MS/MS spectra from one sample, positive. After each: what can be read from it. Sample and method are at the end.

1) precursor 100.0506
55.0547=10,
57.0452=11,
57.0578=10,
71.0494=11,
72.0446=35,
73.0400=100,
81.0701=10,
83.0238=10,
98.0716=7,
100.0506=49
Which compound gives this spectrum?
Likely formula C3H5N3O ([M+H]+, ion C3H6N3O+). Eluted at 0.1 min.
Annotated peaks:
- 57.0452 C2H5N2+ loss of HNCO
- 73.0400 C2H5N2O+ loss of HCN
- 83.0238 C3H3N2O+ loss of NH3
- 100.0506 precursor

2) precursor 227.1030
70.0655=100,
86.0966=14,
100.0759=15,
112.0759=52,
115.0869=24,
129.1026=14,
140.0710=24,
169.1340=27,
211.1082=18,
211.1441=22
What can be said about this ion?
Likely formula C10H14N2O4 ([M+H]+, ion C10H15N2O4+). Class: Carboxylic acids and derivatives. Eluted at 0.6 min.
Annotated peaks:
- 70.0655 C4H8N+
- 86.0966 C5H12N+
- 100.0759 C5H10NO+
- 112.0759 C6H10NO+
- 115.0869 C5H11N2O+
- 129.1026 C6H13N2O+ loss of C4H2O3
- 140.0710 C7H10NO2+ loss of C3H5NO2

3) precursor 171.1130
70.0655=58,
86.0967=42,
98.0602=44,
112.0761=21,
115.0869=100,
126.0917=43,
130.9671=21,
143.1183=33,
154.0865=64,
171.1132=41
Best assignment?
The ion is C8H15N2O2+. Eluted at 0.6 min.
Annotated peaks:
- 70.0655 C4H8N+
- 86.0967 C5H12N+ loss of C3H3NO2
- 98.0602 C5H8NO+ loss of C3H7NO
- 112.0761 C6H10NO+ loss of C2H5NO
- 115.0869 C5H11N2O+ loss of C3H4O
- 126.0917 C7H12NO+ loss of CH3NO
- 143.1183 C7H15N2O+ loss of CO
- 154.0865 C8H12NO2+ loss of NH3
- 171.1132 precursor

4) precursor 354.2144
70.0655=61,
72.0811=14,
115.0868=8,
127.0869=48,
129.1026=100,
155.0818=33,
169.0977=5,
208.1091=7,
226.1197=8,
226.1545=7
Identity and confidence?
Likely formula C16H27N5O4 ([M+H]+, ion C16H28N5O4+). Eluted at 0.6 min.
Annotated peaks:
- 70.0655 C4H8N+
- 72.0811 C4H10N+
- 115.0868 C5H11N2O+
- 127.0869 C6H11N2O+
- 129.1026 C6H13N2O+
- 155.0818 C7H11N2O2+
- 169.0977 C8H13N2O2+
- 208.1091 C10H14N3O2+
- 226.1197 C10H16N3O3+
Candidates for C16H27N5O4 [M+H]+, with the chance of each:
- CC(NC(=O)C1CCCN1C(=O)CN)C(=O)NCC(=O)N1CCCC1 (in silico), p=0.09
- CNC(=O)C1CCCN1C(=O)C(C)NC(=O)C1CCCN1C(=O)CN (in silico), p=0.03
- not listed, p=0.88

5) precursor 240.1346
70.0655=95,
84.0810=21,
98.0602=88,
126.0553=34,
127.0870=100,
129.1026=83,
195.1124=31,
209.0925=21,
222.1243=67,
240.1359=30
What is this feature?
Likely formula C11H17N3O3 ([M+H]+, ion C11H18N3O3+). Class: Carboxylic acids and derivatives. Eluted at 0.6 min.
Annotated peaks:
- 70.0655 C4H8N+
- 84.0810 C5H10N+
- 98.0602 C5H8NO+
- 126.0553 C6H8NO2+
- 127.0870 C6H11N2O+
- 129.1026 C6H13N2O+
- 195.1124 C10H15N2O2+ loss of CH3NO
- 209.0925 C10H13N2O3+ loss of CH5N
- 222.1243 C11H16N3O2+ loss of H2O
- 240.1359 precursor

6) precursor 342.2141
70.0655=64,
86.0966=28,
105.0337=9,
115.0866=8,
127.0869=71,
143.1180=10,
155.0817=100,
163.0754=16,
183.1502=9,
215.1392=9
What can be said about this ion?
Likely formula C15H27N5O4 ([M+H]+, ion C15H28N5O4+). Eluted at 0.6 min.
Annotated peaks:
- 70.0655 C4H8N+
- 86.0966 C5H12N+
- 105.0337 C7H5O+
- 115.0866 C5H11N2O+
- 127.0869 C6H11N2O+
- 143.1180 C7H15N2O+
- 155.0817 C7H11N2O2+
- 163.0754 C10H11O2+
- 183.1502 C10H19N2O+
- 215.1392 C10H19N2O3+

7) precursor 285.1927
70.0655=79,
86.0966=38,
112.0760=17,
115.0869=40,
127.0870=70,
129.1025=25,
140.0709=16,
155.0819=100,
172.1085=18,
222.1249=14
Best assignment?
Likely formula C13H24N4O3 ([M+H]+, ion C13H25N4O3+). Eluted at 0.6 min.
Annotated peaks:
- 70.0655 C4H8N+
- 86.0966 C5H12N+
- 112.0760 C6H10NO+
- 115.0869 C5H11N2O+
- 127.0870 C6H11N2O+
- 129.1025 C6H13N2O+
- 140.0709 C7H10NO2+
- 155.0819 C7H11N2O2+
- 172.1085 C7H14N3O2+
- 222.1249 C11H16N3O2+ loss of C2H9NO

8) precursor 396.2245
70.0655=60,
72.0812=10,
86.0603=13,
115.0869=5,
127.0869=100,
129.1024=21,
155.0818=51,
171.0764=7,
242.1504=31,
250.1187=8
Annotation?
Likely formula C18H29N5O5 ([M+H]+, ion C18H30N5O5+). Class: Carboxylic acids and derivatives. Eluted at 0.7 min.
Annotated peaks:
- 70.0655 C4H8N+
- 72.0812 C4H10N+
- 86.0603 C4H8NO+
- 115.0869 C5H11N2O+
- 127.0869 C6H11N2O+
- 129.1024 C6H13N2O+
- 155.0818 C7H11N2O2+
- 171.0764 C7H11N2O3+
- 242.1504 C11H20N3O3+
- 250.1187 C12H16N3O3+
Candidates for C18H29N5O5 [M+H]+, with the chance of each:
- NCC(=O)N1CCCC1C(=O)N1CC(O)CC1C(=O)NCC(=O)N1CCCC1 (in silico), p=0.15
- not listed, p=0.85

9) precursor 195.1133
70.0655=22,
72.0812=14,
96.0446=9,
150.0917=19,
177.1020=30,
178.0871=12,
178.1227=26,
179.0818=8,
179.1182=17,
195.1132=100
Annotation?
The ion is C10H15N2O2+. Eluted at 0.7 min.
Annotated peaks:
- 70.0655 C4H8N+
- 72.0812 C4H10N+
- 96.0446 C5H6NO+ loss of C5H9NO
- 150.0917 C9H12NO+ loss of CH3NO
- 177.1020 C10H13N2O+ loss of H2O
- 178.0871 C10H12NO2+ loss of NH3
- 179.0818 C9H11N2O2+ loss of CH4
- 195.1132 precursor
Candidates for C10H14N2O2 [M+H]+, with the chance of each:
- O=C1C2CCCN2C(=O)C2CCCN12, p=0.14
- Laccarin, CC(O)=C1C(O)=NC2C1=NCCC2C, p=0.06
- not listed, p=0.80

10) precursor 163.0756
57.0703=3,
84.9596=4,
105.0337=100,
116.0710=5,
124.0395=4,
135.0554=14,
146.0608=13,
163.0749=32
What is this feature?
The ion is C10H11O2+. Possibly formed in the source. Eluted at 0.7 min.
Annotated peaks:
- 105.0337 C7H5O+ loss of C3H6O
- 163.0749 precursor

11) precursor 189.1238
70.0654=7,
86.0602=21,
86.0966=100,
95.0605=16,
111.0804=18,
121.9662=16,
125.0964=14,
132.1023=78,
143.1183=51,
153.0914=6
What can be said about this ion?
Likely formula C8H16N2O3 ([M+H]+, ion C8H17N2O3+). Class: Carboxylic acids and derivatives. Eluted at 0.7 min.
Annotated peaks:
- 70.0654 C4H8N+
- 86.0602 C4H8NO+
- 86.0966 C5H12N+
- 95.0605 C5H7N2+ loss of C3H10O3
- 111.0804 C7H11O+ loss of CH6N2O2
- 132.1023 C6H14NO2+ loss of C2H3NO
- 143.1183 C7H15N2O+ loss of CH2O2
Candidates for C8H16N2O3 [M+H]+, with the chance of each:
- Gly-Ile, CCC(C)C(NC(=O)CN)C(=O)O, p=0.15
- Gly-Leu, CC(C)CC(NC(=O)CN)C(=O)O, p=0.12
- not listed, p=0.73

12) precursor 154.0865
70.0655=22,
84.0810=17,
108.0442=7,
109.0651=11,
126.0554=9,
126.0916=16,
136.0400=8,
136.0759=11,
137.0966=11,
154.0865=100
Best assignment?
The ion is C8H12NO2+. Eluted at 0.7 min.
Annotated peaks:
- 70.0655 C4H8N+ loss of C4H4O2
- 84.0810 C5H10N+ loss of C3H2O2
- 108.0442 C6H6NO+ loss of C2H6O
- 109.0651 C7H9O+ loss of CH3NO
- 126.0554 C6H8NO2+ loss of C2H4
- 126.0916 C7H12NO+ loss of CO
- 136.0759 C8H10NO+ loss of H2O
- 154.0865 precursor

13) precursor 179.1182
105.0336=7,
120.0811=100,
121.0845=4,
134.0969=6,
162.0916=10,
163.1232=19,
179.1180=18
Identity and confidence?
The ion is C10H15N2O+. Possibly formed in the source. Eluted at 0.7 min.
Annotated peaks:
- 105.0336 C7H5O+ loss of C3H10N2
- 120.0811 C8H10N+ loss of C2H5NO
- 134.0969 C9H12N+ loss of CH3NO
- 162.0916 C10H12NO+ loss of NH3
- 179.1180 precursor

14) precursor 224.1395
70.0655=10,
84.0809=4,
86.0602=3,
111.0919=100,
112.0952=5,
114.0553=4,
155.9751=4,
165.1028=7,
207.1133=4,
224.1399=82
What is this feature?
The ion is C11H18N3O2+. Eluted at 0.7 min.
Annotated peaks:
- 70.0655 C4H8N+
- 84.0809 C5H10N+
- 111.0919 C6H11N2+
- 165.1028 C9H13N2O+ loss of C2H5NO
- 224.1399 precursor

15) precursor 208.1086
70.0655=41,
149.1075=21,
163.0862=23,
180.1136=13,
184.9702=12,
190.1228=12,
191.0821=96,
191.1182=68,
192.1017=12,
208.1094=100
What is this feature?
The ion is C10H14N3O2+. Eluted at 0.7 min.
Annotated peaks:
- 70.0655 C4H8N+
- 149.1075 C9H13N2+ loss of CHNO2
- 163.0862 C9H11N2O+ loss of CH3NO
- 180.1136 C9H14N3O+ loss of CO
- 191.0821 C10H11N2O2+ loss of NH3
- 208.1094 precursor

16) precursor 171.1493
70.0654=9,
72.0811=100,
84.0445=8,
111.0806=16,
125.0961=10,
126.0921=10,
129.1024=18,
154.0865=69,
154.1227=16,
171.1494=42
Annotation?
Likely formula C9H18N2O ([M+H]+, ion C9H19N2O+). Eluted at 0.7 min.
Annotated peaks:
- 70.0654 C4H8N+
- 72.0811 C4H10N+ loss of C5H9NO
- 84.0445 C4H6NO+ loss of C5H13N
- 111.0806 C7H11O+ loss of C2H8N2
- 125.0961 C8H13O+ loss of CH6N2
- 126.0921 C7H12NO+ loss of C2H7N
- 129.1024 C6H13N2O+ loss of C3H6
- 154.1227 C9H16NO+ loss of NH3
- 171.1494 precursor
Candidates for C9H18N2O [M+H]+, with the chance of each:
- N-(4-aminobutyl)-3-methylbut-2-enamide, CC(C)=CC(=O)NCCCCN, p=0.26
- C=CCCC(=O)NCCCCN (in silico), p=0.06
- not listed, p=0.68

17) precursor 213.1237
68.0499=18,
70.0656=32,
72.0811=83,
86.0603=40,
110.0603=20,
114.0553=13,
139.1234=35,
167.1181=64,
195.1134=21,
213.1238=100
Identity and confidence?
Likely formula C10H16N2O3 ([M+H]+, ion C10H17N2O3+). Class: Carboxylic acids and derivatives. Eluted at 0.8 min.
Annotated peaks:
- 68.0499 C4H6N+
- 70.0656 C4H8N+
- 72.0811 C4H10N+
- 86.0603 C4H8NO+
- 110.0603 C6H8NO+
- 114.0553 C5H8NO2+ loss of C5H9NO
- 139.1234 C8H15N2+ loss of C2H2O3
- 167.1181 C9H15N2O+ loss of CH2O2
- 195.1134 C10H15N2O2+ loss of H2O
- 213.1238 precursor

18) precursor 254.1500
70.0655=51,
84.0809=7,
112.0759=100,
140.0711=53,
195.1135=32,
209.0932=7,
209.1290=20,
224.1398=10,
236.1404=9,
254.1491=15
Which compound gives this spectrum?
The ion is C12H20N3O3+. Class: Carboxylic acids and derivatives. Eluted at 0.8 min.
Annotated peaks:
- 70.0655 C4H8N+
- 84.0809 C5H10N+
- 112.0759 C6H10NO+
- 140.0711 C7H10NO2+
- 195.1135 C10H15N2O2+ loss of C2H5NO
- 209.0932 C10H13N2O3+ loss of C2H7N
- 209.1290 C11H17N2O2+ loss of CH3NO
- 224.1398 C11H18N3O2+ loss of CH2O
- 236.1404 C12H18N3O2+ loss of H2O
- 254.1491 precursor

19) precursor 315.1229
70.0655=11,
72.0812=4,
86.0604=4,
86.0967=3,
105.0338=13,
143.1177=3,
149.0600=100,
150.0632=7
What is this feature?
Unassigned. Eluted at 0.8 min.

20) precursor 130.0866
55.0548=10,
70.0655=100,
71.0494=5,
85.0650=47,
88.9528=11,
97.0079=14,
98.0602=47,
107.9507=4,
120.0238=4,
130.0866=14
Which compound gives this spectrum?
The ion is C6H12NO2+. Eluted at 0.8 min.
Annotated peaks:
- 55.0548 C4H7+ loss of C2H5NO2
- 70.0655 C4H8N+ loss of C2H4O2
- 71.0494 C4H7O+ loss of C2H5NO
- 85.0650 C5H9O+ loss of CH3NO
- 98.0602 C5H8NO+ loss of CH4O
- 130.0866 precursor

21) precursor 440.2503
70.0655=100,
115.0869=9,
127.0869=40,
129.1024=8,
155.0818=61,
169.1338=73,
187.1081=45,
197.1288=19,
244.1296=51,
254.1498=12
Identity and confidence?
Likely formula C20H33N5O6 ([M+H]+, ion C20H34N5O6+). Eluted at 0.8 min.
Annotated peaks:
- 70.0655 C4H8N+
- 115.0869 C5H11N2O+
- 127.0869 C6H11N2O+
- 129.1024 C6H13N2O+
- 155.0818 C7H11N2O2+
- 169.1338 C9H17N2O+
- 187.1081 C8H15N2O3+
- 197.1288 C10H17N2O2+
- 244.1296 C10H18N3O4+
- 254.1498 C12H20N3O3+
Candidates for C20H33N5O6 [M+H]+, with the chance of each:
- CC(NC(=O)C1CCCN1C(=O)CNC(=O)C(NC(=O)C1CCCN1)C(C)C)C(=O)O (in silico), p=0.20
- not listed, p=0.80

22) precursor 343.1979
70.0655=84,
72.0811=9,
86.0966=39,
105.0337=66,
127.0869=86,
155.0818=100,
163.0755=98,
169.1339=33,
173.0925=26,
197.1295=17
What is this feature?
Likely formula C15H26N4O5 ([M+H]+, ion C15H27N4O5+). Class: Polypeptides. Eluted at 0.8 min.
Annotated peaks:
- 70.0655 C4H8N+
- 72.0811 C4H10N+
- 86.0966 C5H12N+
- 105.0337 C7H5O+
- 127.0869 C6H11N2O+
- 155.0818 C7H11N2O2+
- 163.0755 C10H11O2+
- 169.1339 C9H17N2O+
- 173.0925 C7H13N2O3+
- 197.1295 C10H17N2O2+

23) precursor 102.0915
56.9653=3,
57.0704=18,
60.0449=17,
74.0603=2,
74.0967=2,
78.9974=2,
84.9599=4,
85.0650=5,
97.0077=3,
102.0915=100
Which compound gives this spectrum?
The ion is C5H12NO+. Eluted at 0.8 min.
Annotated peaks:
- 57.0704 C4H9+ loss of CH3NO
- 60.0449 C2H6NO+ loss of C3H6
- 74.0603 C3H8NO+ loss of C2H4
- 74.0967 C4H12N+ loss of CO
- 85.0650 C5H9O+ loss of NH3
- 102.0915 precursor

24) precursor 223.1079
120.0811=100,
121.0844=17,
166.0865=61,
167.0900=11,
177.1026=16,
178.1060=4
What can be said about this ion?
C11H14N2O3, seen as [M+H]+. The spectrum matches Glycyl-L-phenylalanine, NCC(=O)NC(Cc1ccccc1)C(=O)O (MSI level 2). Eluted at 0.9 min.
Annotated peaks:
- 120.0811 C8H10N+ phenylalanine immonium
- 166.0865 C9H12NO2+ (piece *NC(Cc1ccccc1)C(=O)O)
- 177.1026 C10H13N2O+ loss of CH2O2

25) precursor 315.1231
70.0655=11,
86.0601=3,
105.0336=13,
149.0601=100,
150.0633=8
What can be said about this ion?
No annotation. Eluted at 0.9 min.

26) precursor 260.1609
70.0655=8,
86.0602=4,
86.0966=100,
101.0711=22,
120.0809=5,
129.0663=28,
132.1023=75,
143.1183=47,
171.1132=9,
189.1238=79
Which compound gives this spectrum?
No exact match. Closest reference: Gly-Ile, CCC(C)C(NC(=O)CN)C(=O)O ([M+H]+ 189.1234), shifted by +71.0371 (+C3H5NO). So [M+H]+ of C11H21N3O4. Treat the relationship as a lead only. Eluted at 0.9 min.
Annotated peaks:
- 70.0655 C4H8N+
- 86.0602 C4H8NO+
- 86.0966 C5H12N+
- 120.0809 C8H10N+
- 132.1023 C6H14NO2+
- 143.1183 C7H15N2O+
- 171.1132 C8H15N2O2+ loss of C3H7NO2
- 189.1238 C8H17N2O3+ loss of C3H5NO

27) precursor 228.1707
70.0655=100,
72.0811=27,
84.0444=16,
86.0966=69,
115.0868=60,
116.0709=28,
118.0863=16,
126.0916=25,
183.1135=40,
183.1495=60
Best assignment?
The ion is C11H22N3O2+. Eluted at 0.9 min.
Annotated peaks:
- 70.0655 C4H8N+
- 72.0811 C4H10N+
- 84.0444 C4H6NO+
- 86.0966 C5H12N+
- 115.0868 C5H11N2O+
- 116.0709 C5H10NO2+
- 118.0863 C5H12NO2+
- 126.0916 C7H12NO+
- 183.1135 C9H15N2O2+ loss of C2H7N
- 183.1495 C10H19N2O+ loss of CH3NO

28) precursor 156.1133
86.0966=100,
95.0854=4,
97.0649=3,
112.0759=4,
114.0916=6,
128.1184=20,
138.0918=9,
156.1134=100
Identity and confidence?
Likely formula C7H13N3O ([M+H]+, ion C7H14N3O+). Eluted at 1.0 min.
Annotated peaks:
- 86.0966 C5H12N+ loss of C2H2N2O
- 114.0916 C6H12NO+ loss of CH2N2
- 128.1184 C6H14N3+ loss of CO
- 156.1134 precursor
Candidates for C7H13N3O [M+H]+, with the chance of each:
- 2-amino-4,4-diethyl-1H-imidazol-5-one, CCC1(CC)N=C(N)NC1=O, p=0.18
- 2-amino-4-butyl-1,4-dihydroimidazol-5-one, CCCCC1N=C(N)NC1=O, p=0.14
- 2-amino-4-(2-methylpropyl)-1,4-dihydroimidazol-5-one, CC(C)CC1N=C(N)NC1=O, p=0.10
- not listed, p=0.58

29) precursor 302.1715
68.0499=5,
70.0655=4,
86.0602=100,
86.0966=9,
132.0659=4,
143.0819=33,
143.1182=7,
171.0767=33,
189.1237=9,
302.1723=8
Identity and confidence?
Likely formula C13H23N3O5 ([M+H]+, ion C13H24N3O5+). Class: Carboxylic acids and derivatives. Eluted at 1.0 min.
Annotated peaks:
- 68.0499 C4H6N+
- 86.0602 C4H8NO+
- 86.0966 C5H12N+
- 143.0819 C6H11N2O2+
- 143.1182 C7H15N2O+
- 171.0767 C7H11N2O3+
- 189.1237 C8H17N2O3+
- 302.1723 precursor
Candidates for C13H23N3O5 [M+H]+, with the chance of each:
- CC(C)CC(NC(=O)CNC(=O)C1CC(O)CN1)C(=O)O (in silico), p=0.10
- CCC(C)C(NC(=O)CNC(=O)C1CC(O)CN1)C(=O)O (in silico), p=0.06
- not listed, p=0.84

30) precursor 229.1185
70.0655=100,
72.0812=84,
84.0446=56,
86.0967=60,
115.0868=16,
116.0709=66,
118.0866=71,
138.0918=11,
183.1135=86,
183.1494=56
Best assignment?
Likely formula C10H16N2O4 ([M+H]+, ion C10H17N2O4+). Class: Carboxylic acids and derivatives. Eluted at 1.0 min.
Annotated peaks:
- 70.0655 C4H8N+
- 72.0812 C4H10N+
- 84.0446 C4H6NO+
- 86.0967 C5H12N+
- 115.0868 C5H11N2O+
- 116.0709 C5H10NO2+
- 118.0866 C5H12NO2+
- 138.0918 C8H12NO+ loss of C2H5NO3
- 183.1135 C9H15N2O2+ loss of CH2O2

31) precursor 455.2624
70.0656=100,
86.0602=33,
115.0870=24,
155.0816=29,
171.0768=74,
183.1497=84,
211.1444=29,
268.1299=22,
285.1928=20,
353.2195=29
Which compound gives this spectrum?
Likely formula C20H34N6O6 ([M+H]+, ion C20H35N6O6+). Class: Polypeptides. Eluted at 1.0 min.
Annotated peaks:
- 70.0656 C4H8N+
- 86.0602 C4H8NO+
- 115.0870 C5H11N2O+
- 155.0816 C7H11N2O2+
- 171.0768 C7H11N2O3+
- 183.1497 C10H19N2O+
- 211.1444 C11H19N2O2+
- 268.1299 C12H18N3O4+
- 285.1928 C13H25N4O3+
- 353.2195 C17H29N4O4+

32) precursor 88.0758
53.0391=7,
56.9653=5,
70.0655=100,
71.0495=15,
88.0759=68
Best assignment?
Likely formula C4H9NO ([M+H]+, ion C4H10NO+). Eluted at 1.0 min.
Annotated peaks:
- 53.0391 C4H5+ loss of H2O + NH3
- 70.0655 C4H8N+ loss of H2O
- 71.0495 C4H7O+ loss of NH3
- 88.0759 precursor
Candidates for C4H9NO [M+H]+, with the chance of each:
- 3-iminobutan-2-ol, CC(=N)C(C)O, p=0.12
- 4-iminobutan-2-ol, CC(O)CC=N, p=0.08
- 4-iminobutan-1-ol, N=CCCCO, p=0.05
- not listed, p=0.75

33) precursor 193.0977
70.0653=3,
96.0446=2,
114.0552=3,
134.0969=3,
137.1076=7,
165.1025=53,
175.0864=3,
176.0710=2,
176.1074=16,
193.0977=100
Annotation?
The ion is C10H13N2O2+. Eluted at 1.1 min.
Annotated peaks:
- 70.0653 C4H8N+
- 96.0446 C5H6NO+ loss of C5H7NO
- 114.0552 C5H8NO2+ loss of C5H5N
- 134.0969 C9H12N+ loss of CHNO2
- 137.1076 C8H13N2+ loss of C2O2
- 165.1025 C9H13N2O+ loss of CO
- 175.0864 C10H11N2O+ loss of H2O
- 176.0710 C10H10NO2+ loss of NH3
- 193.0977 precursor

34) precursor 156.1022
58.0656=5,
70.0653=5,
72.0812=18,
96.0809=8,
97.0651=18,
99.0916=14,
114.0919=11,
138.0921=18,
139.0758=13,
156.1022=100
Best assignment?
The ion is C8H14NO2+. Eluted at 1.1 min.
Annotated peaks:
- 58.0656 C3H8N+ loss of C5H6O2
- 70.0653 C4H8N+ loss of C4H6O2
- 72.0812 C4H10N+ loss of C4H4O2
- 96.0809 C6H10N+ loss of C2H4O2
- 97.0651 C6H9O+ loss of C2H5NO
- 114.0919 C6H12NO+ loss of C2H2O
- 138.0921 C8H12NO+ loss of H2O
- 139.0758 C8H11O2+ loss of NH3
- 156.1022 precursor

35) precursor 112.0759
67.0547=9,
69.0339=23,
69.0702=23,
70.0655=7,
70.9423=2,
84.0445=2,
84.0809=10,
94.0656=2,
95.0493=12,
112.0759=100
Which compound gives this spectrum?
The ion is C6H10NO+. Eluted at 1.3 min.
Annotated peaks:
- 67.0547 C5H7+ loss of CH3NO
- 69.0339 C4H5O+ loss of C2H5N
- 69.0702 C5H9+ loss of HNCO
- 70.0655 C4H8N+ loss of C2H2O
- 84.0445 C4H6NO+ loss of C2H4
- 84.0809 C5H10N+ loss of CO
- 94.0656 C6H8N+ loss of H2O
- 95.0493 C6H7O+ loss of NH3
- 112.0759 precursor

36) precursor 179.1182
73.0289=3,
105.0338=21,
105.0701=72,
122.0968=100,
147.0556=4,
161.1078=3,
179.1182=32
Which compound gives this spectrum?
The ion is C10H15N2O+. Class: Carboxylic acids and derivatives. Eluted at 1.3 min.
Annotated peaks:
- 105.0338 C7H5O+ loss of C3H10N2
- 105.0701 C8H9+ loss of C2H6N2O
- 122.0968 C8H12N+ loss of C2H3NO
- 179.1182 precursor

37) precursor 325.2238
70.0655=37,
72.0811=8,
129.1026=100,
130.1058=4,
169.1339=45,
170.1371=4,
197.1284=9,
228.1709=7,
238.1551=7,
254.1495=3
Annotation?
Likely formula C16H28N4O3 ([M+H]+, ion C16H29N4O3+). Eluted at 1.3 min.
Annotated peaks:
- 70.0655 C4H8N+
- 72.0811 C4H10N+
- 129.1026 C6H13N2O+
- 169.1339 C9H17N2O+
- 197.1284 C10H17N2O2+
- 228.1709 C11H22N3O2+ loss of C5H7NO
- 238.1551 C12H20N3O2+ loss of C4H9NO
Candidates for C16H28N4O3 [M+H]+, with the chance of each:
- CC(C)C(NC(=O)C1CCCN1)C(=O)NCC(=O)N1CCCC1 (in silico), p=0.15
- not listed, p=0.85

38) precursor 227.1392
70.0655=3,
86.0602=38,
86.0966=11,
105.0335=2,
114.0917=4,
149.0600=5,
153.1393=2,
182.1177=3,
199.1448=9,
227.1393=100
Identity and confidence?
[M+H]+ of C11H18N2O3. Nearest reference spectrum cyclo(L-Leu-L-4-Hyp), CC(C)CC1NC(=O)C2CC(O)CN2C1=O; the fit is partial, so an isomer is as likely. Class: Organic acids and derivatives / Carboxylic acids and derivatives. Eluted at 1.3 min.
Annotated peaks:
- 86.0602 C4H8NO+
- 86.0966 C5H12N+
- 114.0917 C6H12NO+
- 153.1393 C9H17N2+ loss of C2H2O3
- 182.1177 C10H16NO2+ loss of CH3NO
- 199.1448 C10H19N2O2+ loss of CO
- 227.1393 precursor

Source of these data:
Sample origin: Homo sapiens
Mass spectrometer: Q Exactive
Preparation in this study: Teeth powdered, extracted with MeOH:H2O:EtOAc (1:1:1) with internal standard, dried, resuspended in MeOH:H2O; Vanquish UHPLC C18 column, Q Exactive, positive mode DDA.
Treatment: no bleaching (control)
Method: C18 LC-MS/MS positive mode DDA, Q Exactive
Material: tooth crown (enamel and dentin)
Data set: phase 3 300 human teeth samples
